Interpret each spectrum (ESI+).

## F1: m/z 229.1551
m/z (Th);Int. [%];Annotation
229.1552;100.0;C11H21N2O3+ precursor
70.0655;19.4;C4H8N+
142.0865;11.5;C7H12NO2+
80.9480;4.2;
132.0657;2.9;C5H10NO3+
60.0813;2.8;C3H10N+
114.0551;1.5;C5H8NO2+
170.0815;1.4;C8H12NO3+
58.0655;0.9;C3H8N+
Best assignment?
The ion is C11H21N2O3+. Class: Carboxylic acids and derivatives. RT 0.3 min.
Structure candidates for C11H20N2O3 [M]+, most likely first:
Tmap, CC(C(=O)N1CCCC1C(=O)[O-])[N+](C)(C)C: 0.30
not listed: 0.70

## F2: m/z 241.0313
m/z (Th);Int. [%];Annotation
151.9838;100.0;C3H6NO2S2+
120.0116;61.3;C3H6NO2S+
122.0272;38.4;C3H8NO2S+
241.0317;28.7;C6H13N2O4S2+ precursor
74.0240;26.3;C2H4NO2+
153.9996;10.7;C3H8NO2S2+
195.0258;8.2;C5H11N2O2S2+
177.9994;6.1;C5H8NO2S2+
74.0062;6.0;C2H4NS+
144.9873;3.1;
80.9483;1.8;
88.0392;1.7;C3H6NO2+
195.0104;1.5;
136.9731;1.4;C3H5O2S2+
170.1958;1.4;
105.1198;1.3;
62.9824;1.2;
76.0222;1.1;C2H6NS+
62.9140;1.1;
What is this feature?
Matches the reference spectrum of Cystine. Formula C6H12N2O4S2, ion [M+H]+, structure NC(CSSCC(N)C(=O)O)C(=O)O. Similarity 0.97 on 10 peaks. RT 0.3 min.

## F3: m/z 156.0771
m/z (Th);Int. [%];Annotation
110.0715;100.0;C5H8N3+
156.0771;22.1;C6H10N3O2+ precursor
88.0395;7.8;C3H6NO2+
69.0452;6.5;C3H5N2+
95.0605;5.9;C5H7N2+
83.0607;3.1;
93.0449;1.9;
74.0969;1.7;
130.0628;1.0;
Identity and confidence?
The ion is C6H10N3O2+. RT 0.3 min.

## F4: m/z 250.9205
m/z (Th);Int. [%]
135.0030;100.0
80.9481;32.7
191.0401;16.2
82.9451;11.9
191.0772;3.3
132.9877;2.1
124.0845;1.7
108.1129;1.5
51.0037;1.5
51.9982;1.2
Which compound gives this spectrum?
Unknown. RT 0.3 min.

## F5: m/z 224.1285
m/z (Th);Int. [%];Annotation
165.0549;100.0;C9H9O3+
60.0813;99.6;C3H10N+
224.1285;80.2;C12H18NO3+ precursor
123.0442;46.6;C7H7O2+
147.0443;29.3;C9H7O2+
119.0493;19.1;C8H7O+
95.0493;2.3;
86.0969;2.2;
93.0698;1.4;
208.7741;1.4;
121.0647;1.3;
69.0582;1.2;
119.8752;1.1;
Annotation?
The ion is C12H18NO3+. RT 0.4 min.

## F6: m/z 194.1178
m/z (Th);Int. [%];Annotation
194.1179;100.0;C11H16NO2+ precursor
135.0442;45.5;C8H7O2+
58.0657;12.7;C3H8N+
61.0173;1.1;
73.9036;1.1;
52.0642;1.0;
53.8954;1.0;
Which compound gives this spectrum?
C11H16NO2+; most likely C11H15NO2 as [M+H]+. No structure assigned. RT 0.4 min.
Structure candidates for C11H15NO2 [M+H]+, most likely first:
1,3-Benzodioxolylbutanamine, CCC(N)Cc1ccc2c(c1)OCO2: 0.16
3-[[ethyl(methyl)amino]methyl]benzoic acid, CCN(C)Cc1cccc(C(=O)O)c1: 0.04
CNC(C)Cc1cccc(C(=O)O)c1 (in silico): 0.03
not listed: 0.77

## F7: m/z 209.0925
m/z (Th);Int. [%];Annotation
94.0653;100.0;C6H8N+
192.0658;66.5;C10H10NO3+
146.0601;56.2;C9H8NO+
136.0759;42.6;C8H10NO+
174.0550;39.9;C10H8NO2+
120.0446;29.3;C7H6NO+
150.0552;26.5;C8H8NO2+
74.0238;25.6;C2H4NO2+
99.0077;17.0;C4H3O3+
163.0873;13.9;C9H11N2O+
118.0653;9.9;C8H8N+
164.0715;9.8;C9H10NO2+
203.9380;6.9;
158.1196;6.4;
209.0945;5.8;C10H13N2O3+ precursor
191.8689;4.6;
58.9559;4.0;
Best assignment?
Neutral formula C10H12N2O3 ([M+H]+); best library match Kynurenine, SMILES Nc1ccccc1C(=O)CC(N)C(=O)O. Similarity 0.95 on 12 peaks. RT 0.5 min.

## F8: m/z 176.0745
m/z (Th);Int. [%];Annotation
87.0265;100.0;C4H7S+
72.0812;63.7;
159.0477;57.1;C7H11O2S+
86.9901;21.4;C3H3OS+
105.0007;12.9;
130.0687;11.4;C6H12NS+
176.0737;9.8;C7H14NO2S+ precursor
55.0548;9.1;C4H7+
58.9956;8.7;C2H3S+
74.0063;7.9;C2H4NS+
76.0219;5.3;
105.0371;3.9;
125.0028;3.5;
153.0145;3.3;
53.0391;3.1;
113.0421;3.0;C6H9S+
120.0115;2.3;C3H6NO2S+
134.0595;2.3;
153.0511;2.3;
52.0285;1.6;
What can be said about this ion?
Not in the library, but it fragments like S-allyl-L-cysteine (C=CCSCC(N)C(=O)O) offset by +14.0157 = +CH2. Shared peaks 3, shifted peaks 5. So [M+H]+ of C7H13NO2S. The formula is firmer than the structure. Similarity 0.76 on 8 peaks. RT 0.6 min.

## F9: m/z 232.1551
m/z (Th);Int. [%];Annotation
85.0286;100.0;C4H5O2+
232.1546;41.0;C11H22NO4+ precursor
173.0811;17.1;C8H13O4+
60.0813;10.0;C3H10N+
144.1024;2.1;C7H14NO2+
71.0493;2.0;C4H7O+
Which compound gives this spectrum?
Lipid CAR 4:0 (C11H22NO4, [M]+), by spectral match. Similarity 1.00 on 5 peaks. RT 0.6 min.

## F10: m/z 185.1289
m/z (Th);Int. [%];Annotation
126.0915;100.0;C7H12NO+
125.1075;25.8;C7H13N2+
185.1287;22.5;C9H17N2O2+ precursor
143.1183;13.6;C7H15N2O+
100.0758;6.7;C5H10NO+
98.0602;5.9;C5H8NO+
84.9599;5.7;
167.1186;1.3;
102.9704;1.1;
121.0640;1.1;
Annotation?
The ion is C9H17N2O2+. RT 0.6 min.

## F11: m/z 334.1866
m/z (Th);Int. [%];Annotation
316.1759;100.0;C15H26NO6+
334.1866;51.7;C15H28NO7+ precursor
166.1228;44.3;C10H16NO+
298.1650;15.0;C15H24NO5+
154.1228;13.4;C9H16NO+
262.1443;13.1;C15H20NO3+
280.1546;8.6;C15H22NO4+
250.1438;8.4;C14H20NO3+
196.1337;7.4;C11H18NO2+
97.0287;5.2;C5H5O2+
184.1345;3.0;
172.1336;2.1;
138.1285;1.9;
109.0285;1.5;
232.1341;1.5;
208.1956;1.3;
160.1111;1.2;
109.1011;1.1;
235.1333;1.1;
Annotation?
C15H28NO7+; most likely C15H27NO7 as [M+H]+. No structure assigned. RT 1.1 min.

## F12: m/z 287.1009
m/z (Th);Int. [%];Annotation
287.1008;100.0;C13H16N2NaO4+ precursor
270.0741;16.1;C13H13NNaO4+
123.0527;11.7;C4H8N2NaO+
77.9291;6.2;
63.0799;6.2;
69.9208;5.8;
What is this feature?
The ion is C13H16N2NaO4+. RT 1.6 min.

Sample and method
Organism or sample type: Homo sapiens
Acquired on: Q Exactive
Treatment: Rox diet
Time: day 0 of diet
Material: blood serum
Clinical group: rheumatoid arthritis
Study: Pilot Data - Human Rheumatoid arthritis
Accession: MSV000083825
